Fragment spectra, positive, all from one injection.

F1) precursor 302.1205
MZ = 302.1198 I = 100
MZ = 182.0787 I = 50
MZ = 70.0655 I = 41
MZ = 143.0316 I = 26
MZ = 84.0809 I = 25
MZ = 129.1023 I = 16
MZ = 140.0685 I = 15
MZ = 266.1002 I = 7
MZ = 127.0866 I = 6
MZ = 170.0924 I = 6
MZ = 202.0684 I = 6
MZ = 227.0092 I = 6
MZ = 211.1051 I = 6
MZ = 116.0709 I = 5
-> Ion C11H21NNaO7+, likely [M+Na]+ of C11H21NO7; structure open. (p = 0.93). tR 20 s.
Fragment ions: 302.1198: C11H21NNaO7+ (precursor); 202.0684: C6H13NNaO5+; 182.0787: C7H13NNaO3+; 143.0316: C4H8NaO4+; 140.0685: C5H11NNaO2+; 116.0709: C5H10NO2+; 84.0809: C5H10N+; 70.0655: C4H8N+

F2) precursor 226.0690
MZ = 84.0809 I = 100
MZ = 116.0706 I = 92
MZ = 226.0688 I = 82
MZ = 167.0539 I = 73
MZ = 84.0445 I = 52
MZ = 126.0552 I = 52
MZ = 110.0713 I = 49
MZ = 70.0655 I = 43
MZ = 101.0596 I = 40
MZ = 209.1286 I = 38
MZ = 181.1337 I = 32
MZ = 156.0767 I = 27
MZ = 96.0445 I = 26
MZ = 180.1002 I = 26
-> Composition C8H13NNaO5+; not identified further. Another ion of the same compound would help confirm this. (p = 0.96). tR 21 s.
Fragment ions: 226.0688: C8H13NNaO5+ (precursor); 126.0552: C6H8NO2+; 116.0706: C5H10NO2+; 101.0596: C5H9O2+; 96.0445: C5H6NO+; 84.0809: C5H10N+; 84.0445: C4H6NO+; 70.0655: C4H8N+

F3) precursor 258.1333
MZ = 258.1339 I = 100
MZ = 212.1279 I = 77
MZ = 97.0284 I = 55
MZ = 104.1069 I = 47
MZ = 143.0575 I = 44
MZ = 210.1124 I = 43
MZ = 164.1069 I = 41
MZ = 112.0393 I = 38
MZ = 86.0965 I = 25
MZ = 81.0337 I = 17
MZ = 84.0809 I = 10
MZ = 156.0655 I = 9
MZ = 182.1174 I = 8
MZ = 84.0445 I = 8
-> Composition C12H20NO5+; not identified further. Likely class: Carboxylic acids and derivatives. (p = 0.99). tR 22 s.
Fragment ions: 258.1339: C12H20NO5+ (precursor); 212.1279: C11H18NO3+ (loss of CH2O2); 210.1124: C11H16NO3+ (loss of CH4O2); 182.1174: C10H16NO2+ (loss of C2H4O3); 164.1069: C10H14NO+ (loss of C2H6O4); 156.0655: C7H10NO3+; 112.0393: C5H6NO2+; 104.1069: C5H14NO+; 97.0284: C5H5O2+; 86.0965: C5H12N+; 84.0809: C5H10N+; 84.0445: C4H6NO+; 81.0337: C5H5O+

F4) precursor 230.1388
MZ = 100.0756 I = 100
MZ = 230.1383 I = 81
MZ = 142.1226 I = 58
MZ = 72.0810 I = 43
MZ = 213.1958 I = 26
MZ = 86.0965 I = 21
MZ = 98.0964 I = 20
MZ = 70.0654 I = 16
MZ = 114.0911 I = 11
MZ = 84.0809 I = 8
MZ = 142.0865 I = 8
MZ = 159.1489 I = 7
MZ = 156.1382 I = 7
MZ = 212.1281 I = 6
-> Composition C11H20NO4+; not identified further. (p = 0.93). tR 23 s.
Fragment ions: 230.1383: C11H20NO4+ (precursor); 212.1281: C11H18NO3+ (loss of H2O); 156.1382: C9H18NO+ (loss of C2H2O3); 142.1226: C8H16NO+ (loss of C3H4O3); 142.0865: C7H12NO2+ (loss of C4H8O2); 114.0911: C6H12NO+; 100.0756: C5H10NO+; 98.0964: C6H12N+; 86.0965: C5H12N+; 84.0809: C5H10N+; 72.0810: C4H10N+; 70.0654: C4H8N+

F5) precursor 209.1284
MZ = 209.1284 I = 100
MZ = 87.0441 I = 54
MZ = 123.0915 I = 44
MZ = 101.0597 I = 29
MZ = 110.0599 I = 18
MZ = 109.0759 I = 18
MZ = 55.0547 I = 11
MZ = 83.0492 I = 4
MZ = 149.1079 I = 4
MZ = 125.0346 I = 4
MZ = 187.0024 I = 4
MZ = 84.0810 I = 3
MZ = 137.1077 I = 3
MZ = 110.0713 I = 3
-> Composition C11H17N2O2+; not identified further. (p = 0.97). tR 27 s.
Fragment ions: 209.1284: C11H17N2O2+ (precursor); 149.1079: C9H13N2+ (loss of C2H4O2); 137.1077: C8H13N2+ (loss of C3H4O2); 125.0346: C5H5N2O2+ (loss of C6H12); 123.0915: C7H11N2+ (loss of C4H6O2); 110.0599: C6H8NO+ (loss of C5H9NO); 109.0759: C6H9N2+; 101.0597: C5H9O2+; 87.0441: C4H7O2+; 84.0810: C5H10N+; 83.0492: C5H7O+; 55.0547: C4H7+

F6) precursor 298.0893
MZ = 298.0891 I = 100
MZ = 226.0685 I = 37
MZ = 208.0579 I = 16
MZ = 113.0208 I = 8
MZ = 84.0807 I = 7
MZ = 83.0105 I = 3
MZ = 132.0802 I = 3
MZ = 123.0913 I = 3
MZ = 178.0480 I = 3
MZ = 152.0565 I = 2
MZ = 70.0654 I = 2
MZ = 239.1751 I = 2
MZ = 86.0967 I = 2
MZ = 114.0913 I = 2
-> Ion C11H17NNaO7+, likely [M+Na]+ of C11H17NO7; structure open. (p = 0.94). tR 29 s.
Fragment ions: 298.0891: C11H17NNaO7+ (precursor); 226.0685: C8H13NNaO5+ (loss of C3H4O2); 208.0579: C8H11NNaO4+ (loss of C3H6O3); 178.0480: C7H9NNaO3+; 132.0802: C9H10N+; 114.0913: C6H12NO+; 113.0208: C3H6NaO3+; 86.0967: C5H12N+; 84.0807: C5H10N+; 83.0105: C2H4NaO2+; 70.0654: C4H8N+
Possible structures for C11H17NO7 [M+Na]+ (probability): CC(O)=NC1C2OCC(O2)C(O)C1OC(C)C(=O)O, p=0.48; CC(=O)NC1C2COC(O2)C(O)C1OC(C)C(=O)O, p=0.05; none of these, p=0.47

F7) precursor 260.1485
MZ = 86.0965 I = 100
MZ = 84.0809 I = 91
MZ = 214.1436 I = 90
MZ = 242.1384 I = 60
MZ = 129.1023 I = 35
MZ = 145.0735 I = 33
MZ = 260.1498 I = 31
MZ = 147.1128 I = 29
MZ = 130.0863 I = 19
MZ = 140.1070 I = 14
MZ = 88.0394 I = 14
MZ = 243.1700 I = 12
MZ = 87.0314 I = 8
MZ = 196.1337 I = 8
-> Composition C12H22NO5+; not identified further. Likely class: Carboxylic acids and derivatives. (p = 0.98). tR 30 s.
Fragment ions: 260.1498: C12H22NO5+ (precursor); 242.1384: C12H20NO4+ (loss of H2O); 214.1436: C11H20NO3+ (loss of CH2O2); 196.1337: C11H18NO2+ (loss of CH2O2 + H2O); 140.1070: C8H14NO+; 130.0863: C6H12NO2+; 88.0394: C3H6NO2+; 86.0965: C5H12N+; 84.0809: C5H10N+

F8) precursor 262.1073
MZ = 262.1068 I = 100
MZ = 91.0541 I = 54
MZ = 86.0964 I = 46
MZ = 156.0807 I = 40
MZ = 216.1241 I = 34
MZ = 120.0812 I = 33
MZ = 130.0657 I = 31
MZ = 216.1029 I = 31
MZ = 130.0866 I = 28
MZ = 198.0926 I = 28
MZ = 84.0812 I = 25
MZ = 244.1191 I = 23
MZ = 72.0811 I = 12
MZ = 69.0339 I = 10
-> Composition C14H16NO4+; not identified further. (p = 0.99). tR 31 s.
Fragment ions: 262.1068: C14H16NO4+ (precursor); 156.0807: C11H10N+; 130.0866: C6H12NO2+; 130.0657: C9H8N+; 120.0812: C8H10N+; 91.0541: C7H7+; 84.0812: C5H10N+; 72.0811: C4H10N+; 69.0339: C4H5O+

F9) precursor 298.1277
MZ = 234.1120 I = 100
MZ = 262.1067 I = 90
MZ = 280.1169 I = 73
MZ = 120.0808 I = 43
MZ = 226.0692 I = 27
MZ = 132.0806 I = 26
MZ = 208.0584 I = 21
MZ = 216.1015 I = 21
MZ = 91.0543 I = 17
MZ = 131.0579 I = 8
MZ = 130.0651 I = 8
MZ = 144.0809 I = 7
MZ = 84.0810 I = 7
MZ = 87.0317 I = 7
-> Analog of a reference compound (O=CC(NC(Cc1ccccc1)C(=O)O)C(O)C(O)C(O)CO); mass difference -30.0106, -CH2O. That gives C14H19NO6 ([M+H]+). Treat the relationship as a lead only. tR 32 s.
Fragment ions: 280.1169: C14H18NO5+ (loss of H2O); 262.1067: C14H16NO4+ (loss of 2 H2O); 234.1120: C13H16NO3+ (loss of CH2O2 + H2O); 216.1015: C13H14NO2+ (loss of CH6O4); 144.0809: C10H10N+; 132.0806: C9H10N+; 130.0651: C9H8N+; 120.0808: C8H10N+; 91.0543: C7H7+

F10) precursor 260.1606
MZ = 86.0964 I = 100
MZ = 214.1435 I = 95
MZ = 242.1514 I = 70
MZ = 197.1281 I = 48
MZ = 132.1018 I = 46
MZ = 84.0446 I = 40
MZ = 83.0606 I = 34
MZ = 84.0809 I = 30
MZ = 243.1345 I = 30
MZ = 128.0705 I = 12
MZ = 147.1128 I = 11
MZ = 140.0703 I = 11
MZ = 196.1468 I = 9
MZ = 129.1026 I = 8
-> Ion C11H22N3O4+, likely [M+H]+ of C11H21N3O4; structure open. (p = 0.99). tR 35 s.
Fragment ions: 243.1345: C11H19N2O4+ (loss of NH3); 197.1281: C10H17N2O2+ (loss of CH5NO2); 147.1128: C6H15N2O2+; 140.0703: C7H10NO2+; 132.1018: C6H14NO2+; 129.1026: C6H13N2O+; 128.0705: C6H10NO2+; 86.0964: C5H12N+; 84.0809: C5H10N+; 84.0446: C4H6NO+; 83.0606: C4H7N2+

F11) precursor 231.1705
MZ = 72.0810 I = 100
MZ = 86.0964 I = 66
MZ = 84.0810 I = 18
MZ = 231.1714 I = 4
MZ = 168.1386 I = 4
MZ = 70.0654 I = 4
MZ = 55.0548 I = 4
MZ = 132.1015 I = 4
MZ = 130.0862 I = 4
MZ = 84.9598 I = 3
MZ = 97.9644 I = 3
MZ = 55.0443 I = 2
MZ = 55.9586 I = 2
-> [M+H]+, C11H22N2O3, CCC(C)C(NC(=O)C(N)C(C)C)C(=O)O, ValylIsoleucine [level 2] Regioisomers cannot be ruled out by MS2. Compound class: Carboxylic acids and derivatives. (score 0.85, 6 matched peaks). tR 48 s.
Fragment ions: 231.1714: C11H23N2O3+ (precursor); 132.1015: C6H14NO2+ (loss of C5H9NO); 86.0964: C5H12N+; 84.0810: C5H10N+; 72.0810: C4H10N+; 70.0654: C4H8N+; 55.0548: C4H7+

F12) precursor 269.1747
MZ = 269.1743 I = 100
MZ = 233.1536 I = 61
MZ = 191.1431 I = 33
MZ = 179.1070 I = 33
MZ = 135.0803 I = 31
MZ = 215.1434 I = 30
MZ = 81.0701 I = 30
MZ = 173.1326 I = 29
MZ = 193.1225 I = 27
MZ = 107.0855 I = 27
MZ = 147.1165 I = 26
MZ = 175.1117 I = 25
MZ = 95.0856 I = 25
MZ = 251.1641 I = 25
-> Level 3: related to the [M+H-H2O]+ ion of Dihydroartemisinin, CC1CCC2C(C)C(O)OC3OC4(C)CCC1C32OO4, with +H2 (+2.0157 Da). That gives C15H25O4+. The scaffold is a hypothesis. tR 142 s.
Fragment ions: 269.1743: C15H25O4+ (precursor); 251.1641: C15H23O3+ (loss of H2O); 233.1536: C15H21O2+ (loss of 2 H2O); 215.1434: C15H19O+ (loss of 3 H2O); 193.1225: C12H17O2+ (loss of C3H8O2); 191.1431: C13H19O+ (loss of C2H6O3); 175.1117: C12H15O+ (loss of C3H10O3); 173.1326: C13H17+ (loss of C2H8O4); 147.1165: C11H15+; 135.0803: C9H11O+; 107.0855: C8H11+; 95.0856: C7H11+; 81.0701: C6H9+

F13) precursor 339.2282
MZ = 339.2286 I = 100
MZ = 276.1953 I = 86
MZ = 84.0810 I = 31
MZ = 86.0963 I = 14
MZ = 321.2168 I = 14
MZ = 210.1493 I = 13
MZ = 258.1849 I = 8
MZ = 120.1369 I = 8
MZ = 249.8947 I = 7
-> Ion formula probably C18H31N2O4+. (p = 0.64). tR 149 s.
Fragment ions: 339.2286: C18H31N2O4+ (precursor); 321.2168: C18H29N2O3+ (loss of H2O); 276.1953: C17H26NO2+ (loss of CH5NO2); 258.1849: C17H24NO+ (loss of CH7NO3); 210.1493: C12H20NO2+; 86.0963: C5H12N+; 84.0810: C5H10N+
Possible structures for C18H30N2O4 [M+H]+ (probability): NC(CCCCn1cccc1CCCCCCCC(=O)O)C(=O)O (in silico), p=0.16; none of these, p=0.84

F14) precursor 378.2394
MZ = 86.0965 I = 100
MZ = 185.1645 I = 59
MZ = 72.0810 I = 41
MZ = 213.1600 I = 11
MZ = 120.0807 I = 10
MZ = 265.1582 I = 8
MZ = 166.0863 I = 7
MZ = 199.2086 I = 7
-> Ion C20H32N3O4+, likely [M+H]+ of C20H31N3O4; structure open. (p = 1.00). tR 185 s.
Fragment ions: 265.1582: C19H21O+; 213.1600: C11H21N2O2+; 185.1645: C10H21N2O+; 166.0863: C9H12NO2+; 120.0807: C8H10N+; 86.0965: C5H12N+; 72.0810: C4H10N+
Possible structures for C20H31N3O4 [M+H]+ (probability): Ile-Val-Phe, CCC(C)C(N)C(=O)NC(C(=O)NC(Cc1ccccc1)C(=O)O)C(C)C, p=0.44; Leu-Val-Phe, CC(C)CC(N)C(=O)NC(C(=O)NC(Cc1ccccc1)C(=O)O)C(C)C, p=0.04; Val-Ile-Phe, CCC(C)C(NC(=O)C(N)C(C)C)C(=O)NC(Cc1ccccc1)C(=O)O, p=0.03; none of these, p=0.49

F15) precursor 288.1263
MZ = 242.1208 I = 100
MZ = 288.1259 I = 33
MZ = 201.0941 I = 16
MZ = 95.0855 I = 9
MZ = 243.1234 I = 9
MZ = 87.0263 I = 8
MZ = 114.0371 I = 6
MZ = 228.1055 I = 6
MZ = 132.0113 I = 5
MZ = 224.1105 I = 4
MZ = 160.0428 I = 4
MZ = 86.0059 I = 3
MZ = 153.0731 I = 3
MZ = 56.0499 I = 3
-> Composition C13H22NO4S+; not identified further. Likely class: Carboxylic acids and derivatives. (p = 0.91). tR 187 s.
Fragment ions: 288.1259: C13H22NO4S+ (precursor); 242.1208: C12H20NO2S+ (loss of CH2O2); 228.1055: C11H18NO2S+ (loss of C2H4O2); 201.0941: C10H17O2S+ (loss of C3H5NO2); 132.0113: C4H6NO2S+; 114.0371: C5H8NS+; 95.0855: C7H11+; 87.0263: C4H7S+

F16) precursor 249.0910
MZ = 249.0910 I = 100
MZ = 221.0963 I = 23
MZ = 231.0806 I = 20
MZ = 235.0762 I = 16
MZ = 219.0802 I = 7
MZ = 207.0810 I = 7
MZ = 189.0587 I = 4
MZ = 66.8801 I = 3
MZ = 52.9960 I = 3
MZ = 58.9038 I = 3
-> Composition C17H13O2+; not identified further. (p = 1.00). tR 200 s.
Fragment ions: 249.0910: C17H13O2+ (precursor); 235.0762: C16H11O2+ (loss of CH2); 231.0806: C17H11O+ (loss of H2O); 221.0963: C16H13O+ (loss of CO); 219.0802: C16H11O+ (loss of CH2O); 207.0810: C15H11O+ (loss of C2H2O)

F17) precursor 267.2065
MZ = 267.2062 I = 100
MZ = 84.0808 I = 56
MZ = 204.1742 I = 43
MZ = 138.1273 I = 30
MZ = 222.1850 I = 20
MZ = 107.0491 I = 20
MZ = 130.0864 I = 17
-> Ion C15H27N2O2+, likely [M+H]+ of C15H26N2O2; structure open. Likely class: Carboxylic acids and derivatives. (p = 0.95). tR 212 s.
Fragment ions: 267.2062: C15H27N2O2+ (precursor); 222.1850: C14H24NO+ (loss of CH3NO); 204.1742: C14H22N+ (loss of CH5NO2); 138.1273: C9H16N+; 130.0864: C6H12NO2+; 107.0491: C7H7O+; 84.0808: C5H10N+
Possible structures for C15H26N2O2 [M+H]+ (probability): 2-amino-6-(2-pentylpyrrol-1-yl)hexanoic acid, CCCCCc1cccn1CCCCC(N)C(=O)O, p=0.38; CCCC=CCC=CC=NCCCCC(N)C(=O)O (in silico), p=0.03; none of these, p=0.59

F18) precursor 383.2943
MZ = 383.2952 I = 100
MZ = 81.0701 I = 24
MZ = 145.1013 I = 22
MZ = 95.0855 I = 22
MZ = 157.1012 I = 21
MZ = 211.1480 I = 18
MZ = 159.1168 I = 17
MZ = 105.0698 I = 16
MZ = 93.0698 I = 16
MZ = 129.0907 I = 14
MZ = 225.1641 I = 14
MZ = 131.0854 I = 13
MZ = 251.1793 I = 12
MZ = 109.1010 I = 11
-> Composition C26H39O2+; not identified further. Likely class: Steroids and steroid derivatives. (p = 1.00). tR 234 s.
Fragment ions: 383.2952: C26H39O2+ (precursor); 251.1793: C19H23+; 225.1641: C17H21+; 211.1480: C16H19+; 159.1168: C12H15+; 157.1012: C12H13+; 145.1013: C11H13+; 131.0854: C10H11+; 129.0907: C7H13O2+; 109.1010: C8H13+; 105.0698: C8H9+; 95.0855: C7H11+; 93.0698: C7H9+; 81.0701: C6H9+

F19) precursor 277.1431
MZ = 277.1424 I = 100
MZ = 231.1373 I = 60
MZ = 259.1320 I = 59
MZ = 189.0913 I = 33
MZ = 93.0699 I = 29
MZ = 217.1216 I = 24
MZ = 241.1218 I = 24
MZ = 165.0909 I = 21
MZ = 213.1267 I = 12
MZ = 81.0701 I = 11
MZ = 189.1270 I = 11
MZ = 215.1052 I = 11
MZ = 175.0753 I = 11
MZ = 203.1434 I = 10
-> Composition C16H21O4+; not identified further. (p = 0.99). tR 236 s.
Fragment ions: 277.1424: C16H21O4+ (precursor); 259.1320: C16H19O3+ (loss of H2O); 241.1218: C16H17O2+ (loss of 2 H2O); 231.1373: C15H19O2+ (loss of CH2O2); 217.1216: C14H17O2+ (loss of C2H4O2); 213.1267: C15H17O+ (loss of CH2O2 + H2O); 203.1434: C14H19O+ (loss of C2H2O3); 189.1270: C13H17O+ (loss of C3H4O3); 189.0913: C12H13O2+ (loss of C4H8O2); 175.0753: C11H11O2+; 165.0909: C10H13O2+; 93.0699: C7H9+; 81.0701: C6H9+
Possible structures (probability): CC(=CCC1=C(C)C(=O)C(C)=C(C)C1=O)CCC(=O)O as [M+H]+, p=0.23; CC1=C(C)C(=O)C(CCC2(C)CCC(=O)O2)=C(C)C1=O as [M+H]+, p=0.13; Tocopheronic acid, CC1=C(C)C(=O)C(CCC(C)(O)CCC(=O)O)=C(C)C1=O as [M+H-H2O]+, p=0.10; none of these, p=0.54

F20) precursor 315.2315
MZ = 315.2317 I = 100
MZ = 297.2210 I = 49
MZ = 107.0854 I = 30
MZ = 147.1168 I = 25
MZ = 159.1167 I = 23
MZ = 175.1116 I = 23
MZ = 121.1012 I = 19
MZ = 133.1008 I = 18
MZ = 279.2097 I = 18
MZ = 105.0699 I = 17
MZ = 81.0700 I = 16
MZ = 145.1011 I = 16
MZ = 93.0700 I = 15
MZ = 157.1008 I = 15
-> Level 3: related to the [M+H-H2O]+ ion of 9-acetyl-17-hydroxy-10,14-dimethyl-20-oxahexacyclo[11.9.0.0<2,10>.0<4,9>.0<14, 19>.0<19,21>]docosane, CC(=O)C12CCCCC1CC1C3CC4OC45CC(O)CCC5(C)C3CCC12C, with -C4H6 (-54.0470 Da). Ion formula C21H31O2+. The link is tentative. tR 238 s.
Fragment ions: 315.2317: C21H31O2+ (precursor); 297.2210: C21H29O+ (loss of H2O); 279.2097: C21H27+ (loss of 2 H2O); 159.1167: C12H15+; 157.1008: C12H13+; 147.1168: C11H15+; 145.1011: C11H13+; 133.1008: C10H13+; 121.1012: C9H13+; 107.0854: C8H11+; 105.0699: C8H9+; 93.0700: C7H9+; 81.0700: C6H9+

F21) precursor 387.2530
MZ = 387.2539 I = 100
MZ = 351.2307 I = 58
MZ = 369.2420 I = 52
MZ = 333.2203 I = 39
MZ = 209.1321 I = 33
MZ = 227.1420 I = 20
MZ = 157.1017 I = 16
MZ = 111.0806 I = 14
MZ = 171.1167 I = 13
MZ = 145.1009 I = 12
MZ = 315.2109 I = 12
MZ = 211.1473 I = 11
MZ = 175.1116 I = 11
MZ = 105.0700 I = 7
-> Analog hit: 3alpha,6beta,7beta,12alpha-Tetrahydroxy-5beta-cholan-24-oic Acid | CC(CCC(=O)O)C1CCC2C3C(O)C(O)C4CC(O)CCC4(C)C3CC(O)C12C | [M+H-2H2O]+ | delta -2.0157 | -H2. That gives C24H35O4+. The scaffold is a hypothesis. tR 242 s.
Fragment ions: 387.2539: C24H35O4+ (precursor); 369.2420: C24H33O3+ (loss of H2O); 351.2307: C24H31O2+ (loss of 2 H2O); 333.2203: C24H29O+ (loss of 3 H2O); 315.2109: C24H27+ (loss of H8O4); 227.1420: C16H19O+; 211.1473: C16H19+; 209.1321: C16H17+; 175.1116: C12H15O+; 171.1167: C13H15+; 157.1017: C12H13+; 145.1009: C11H13+; 105.0700: C8H9+

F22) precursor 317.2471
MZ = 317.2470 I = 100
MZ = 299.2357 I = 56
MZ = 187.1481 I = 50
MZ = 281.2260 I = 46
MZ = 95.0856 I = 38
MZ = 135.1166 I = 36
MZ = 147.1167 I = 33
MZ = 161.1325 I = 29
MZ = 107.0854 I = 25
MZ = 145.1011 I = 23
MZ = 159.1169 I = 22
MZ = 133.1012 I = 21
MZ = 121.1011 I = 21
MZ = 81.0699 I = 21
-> Tentative: pregnenolone (C21H32O2, [M+H]+), CC(=O)C1CCC2C3CC=C4CC(O)CCC4(C)C3CCC12C, or a close isomer. Belongs to Lipids and lipid-like molecules / Steroids and steroid derivatives. tR 243 s.
Fragment ions: 317.2470: C21H33O2+ (precursor); 299.2357: C21H31O+ (loss of H2O); 281.2260: C21H29+ (loss of 2 H2O); 187.1481: C14H19+; 161.1325: C12H17+; 159.1169: C12H15+; 147.1167: C11H15+; 145.1011: C11H13+; 135.1166: C10H15+; 133.1012: C10H13+; 121.1011: C9H13+; 107.0854: C8H11+; 95.0856: C7H11+; 81.0699: C6H9+

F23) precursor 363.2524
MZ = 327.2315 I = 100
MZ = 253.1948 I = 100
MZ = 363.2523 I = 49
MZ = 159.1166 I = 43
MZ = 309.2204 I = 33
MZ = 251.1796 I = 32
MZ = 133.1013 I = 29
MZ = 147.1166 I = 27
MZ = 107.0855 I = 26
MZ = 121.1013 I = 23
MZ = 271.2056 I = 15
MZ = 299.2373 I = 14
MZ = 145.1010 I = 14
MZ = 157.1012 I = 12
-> Ion C22H35O4+, likely [M+H]+ of C22H34O4; structure open. Likely class: Steroids and steroid derivatives. (p = 0.83). tR 245 s.
Fragment ions: 363.2523: C22H35O4+ (precursor); 327.2315: C22H31O2+ (loss of 2 H2O); 309.2204: C22H29O+ (loss of 3 H2O); 299.2373: C21H31O+ (loss of CH2O2 + H2O); 271.2056: C19H27O+ (loss of C3H8O3); 253.1948: C19H25+; 251.1796: C19H23+; 159.1166: C12H15+; 157.1012: C12H13+; 147.1166: C11H15+; 145.1010: C11H13+; 133.1013: C10H13+; 121.1013: C9H13+; 107.0855: C8H11+
Possible structures (probability): Dinorhyocholic acid, CC(C(=O)O)C1CCC2C3C(O)C(O)C4CC(O)CCC4(C)C3CCC12C as [M+H-H2O]+, p=0.12; CC1C(=O)OC2CC3C4CCC5CC(O)C(O)CC5(C)C4CCC3(C)C21 as [M+H]+, p=0.09; CC(C(=O)O)C1CCC2C3CCC4CC(O)CCC4(C)C3C(=O)CC12C as [M+H]+, p=0.08; Dinoravicholic acid, CC(C(=O)O)C1C(O)CC2C3C(O)CC4CC(O)CCC4(C)C3CCC21C as [M+H-H2O]+, p=0.07; none of these, p=0.64

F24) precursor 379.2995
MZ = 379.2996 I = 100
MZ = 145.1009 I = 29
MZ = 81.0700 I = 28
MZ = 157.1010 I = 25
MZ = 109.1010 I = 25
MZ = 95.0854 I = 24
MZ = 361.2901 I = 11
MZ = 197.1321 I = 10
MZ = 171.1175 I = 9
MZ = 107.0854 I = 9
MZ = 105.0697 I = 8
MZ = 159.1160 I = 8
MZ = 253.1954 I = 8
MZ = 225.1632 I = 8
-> Composition C27H39O+; not identified further. Likely class: Steroids and steroid derivatives. (p = 1.00). tR 248 s.
Fragment ions: 379.2996: C27H39O+ (precursor); 361.2901: C27H37+ (loss of H2O); 253.1954: C19H25+; 225.1632: C17H21+; 197.1321: C15H17+; 171.1175: C13H15+; 159.1160: C12H15+; 157.1010: C12H13+; 145.1009: C11H13+; 109.1010: C8H13+; 107.0854: C8H11+; 105.0697: C8H9+; 95.0854: C7H11+; 81.0700: C6H9+

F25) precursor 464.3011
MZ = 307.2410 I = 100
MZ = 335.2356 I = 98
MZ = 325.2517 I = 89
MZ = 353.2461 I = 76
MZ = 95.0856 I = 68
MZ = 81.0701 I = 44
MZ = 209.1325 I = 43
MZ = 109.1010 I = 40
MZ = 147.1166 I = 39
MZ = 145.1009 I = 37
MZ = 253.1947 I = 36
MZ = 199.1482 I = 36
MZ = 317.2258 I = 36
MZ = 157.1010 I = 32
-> Ion C26H42NO6+, likely [M+H]+ of C26H41NO6; structure open. Likely class: Steroids and steroid derivatives. (p = 0.96). tR 252 s.
Fragment ions: 353.2461: C24H33O2+; 335.2356: C24H31O+; 325.2517: C23H33O+; 317.2258: C24H29+; 307.2410: C23H31+; 253.1947: C19H25+; 209.1325: C16H17+; 199.1482: C15H19+; 157.1010: C12H13+; 147.1166: C11H15+; 145.1009: C11H13+; 109.1010: C8H13+; 95.0856: C7H11+; 81.0701: C6H9+
Possible structures for C26H41NO6 [M+H]+ (probability): CC(=CCC(=O)NCC(=O)O)C1CCC2C3C(O)C(O)C4CC(O)CCC4(C)C3CCC12C (in silico), p=0.11; none of these, p=0.89

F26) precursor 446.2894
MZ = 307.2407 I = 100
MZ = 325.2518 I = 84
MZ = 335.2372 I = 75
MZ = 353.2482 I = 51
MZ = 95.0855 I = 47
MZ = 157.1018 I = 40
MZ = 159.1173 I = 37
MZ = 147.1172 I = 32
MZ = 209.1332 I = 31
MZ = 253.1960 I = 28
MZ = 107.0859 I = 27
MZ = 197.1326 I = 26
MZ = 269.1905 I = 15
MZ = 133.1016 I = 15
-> Composition C26H40NO5+; not identified further. Likely class: Steroids and steroid derivatives. (p = 0.99). tR 252 s.
Fragment ions: 353.2482: C24H33O2+ (loss of C2H7NO3); 335.2372: C24H31O+; 325.2518: C23H33O+; 307.2407: C23H31+; 269.1905: C19H25O+; 253.1960: C19H25+; 209.1332: C16H17+; 197.1326: C15H17+; 159.1173: C12H15+; 157.1018: C12H13+; 147.1172: C11H15+; 133.1016: C10H13+; 107.0859: C8H11+; 95.0855: C7H11+

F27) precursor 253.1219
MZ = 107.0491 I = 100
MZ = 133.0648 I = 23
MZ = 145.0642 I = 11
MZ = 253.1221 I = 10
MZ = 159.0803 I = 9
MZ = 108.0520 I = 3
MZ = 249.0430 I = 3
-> Composition C17H17O2+; not identified further. (p = 1.00). tR 256 s.
Fragment ions: 253.1221: C17H17O2+ (precursor); 159.0803: C11H11O+ (loss of C6H6O); 145.0642: C10H9O+; 133.0648: C9H9O+; 107.0491: C7H7O+

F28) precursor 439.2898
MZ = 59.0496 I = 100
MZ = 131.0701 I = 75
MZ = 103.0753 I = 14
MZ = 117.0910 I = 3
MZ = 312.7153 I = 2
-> Ion C21H43O9+, likely [M+H]+ of C21H42O9; structure open. (p = 0.98). tR 257 s.
Fragment ions: 131.0701: C6H11O3+; 103.0753: C5H11O2+; 59.0496: C3H7O+
Possible structures for C21H42O9 [M+H]+ (probability): CC(O)COC(C)COC(C)COC(C)COC(C)COC(C)COC(C)C(=O)O (in silico), p=0.17; CC(O)COC(C)COC(C)COC(C)COC(C)COC(C)COCCC(=O)O, p=0.08; none of these, p=0.75

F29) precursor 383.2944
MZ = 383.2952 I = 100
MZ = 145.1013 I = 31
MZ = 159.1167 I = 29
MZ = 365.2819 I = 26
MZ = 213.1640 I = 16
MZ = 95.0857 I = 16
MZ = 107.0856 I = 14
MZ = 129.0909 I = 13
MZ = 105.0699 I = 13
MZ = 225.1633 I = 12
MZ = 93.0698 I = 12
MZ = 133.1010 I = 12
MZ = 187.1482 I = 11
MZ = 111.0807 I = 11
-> Composition C26H39O2+; not identified further. Likely class: Steroids and steroid derivatives. (p = 0.99). tR 260 s.
Fragment ions: 383.2952: C26H39O2+ (precursor); 225.1633: C17H21+; 213.1640: C16H21+; 187.1482: C14H19+; 159.1167: C12H15+; 145.1013: C11H13+; 133.1010: C10H13+; 129.0909: C7H13O2+; 111.0807: C7H11O+; 107.0856: C8H11+; 105.0699: C8H9+; 95.0857: C7H11+; 93.0698: C7H9+

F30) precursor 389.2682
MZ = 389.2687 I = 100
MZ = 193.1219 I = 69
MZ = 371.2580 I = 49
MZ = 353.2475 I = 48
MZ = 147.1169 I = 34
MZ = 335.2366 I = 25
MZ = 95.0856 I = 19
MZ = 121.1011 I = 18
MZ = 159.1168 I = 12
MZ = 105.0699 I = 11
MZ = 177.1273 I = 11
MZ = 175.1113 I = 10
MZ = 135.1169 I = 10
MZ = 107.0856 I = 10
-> Level 3: related to the [M+H-H2O]+ ion of Deoxycholic acid, CC(CCC(=O)O)C1CCC2C3CCC4CC(O)CCC4(C)C3CC(O)C12C, with +O -H2 (+13.9793 Da). Ion formula C24H37O4+. The scaffold is a hypothesis. tR 298 s.
Fragment ions: 389.2687: C24H37O4+ (precursor); 371.2580: C24H35O3+ (loss of H2O); 353.2475: C24H33O2+ (loss of 2 H2O); 335.2366: C24H31O+ (loss of 3 H2O); 193.1219: C12H17O2+; 177.1273: C12H17O+; 175.1113: C12H15O+; 159.1168: C12H15+; 147.1169: C11H15+; 135.1169: C10H15+; 121.1011: C9H13+; 107.0856: C8H11+; 105.0699: C8H9+; 95.0856: C7H11+

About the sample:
Species: Rattus
MS platform: Q Exactive
Preparation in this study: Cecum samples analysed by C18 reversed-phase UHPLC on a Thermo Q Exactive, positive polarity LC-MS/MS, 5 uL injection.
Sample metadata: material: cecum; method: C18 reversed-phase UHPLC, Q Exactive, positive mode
Title: SEED - Rat Cecum
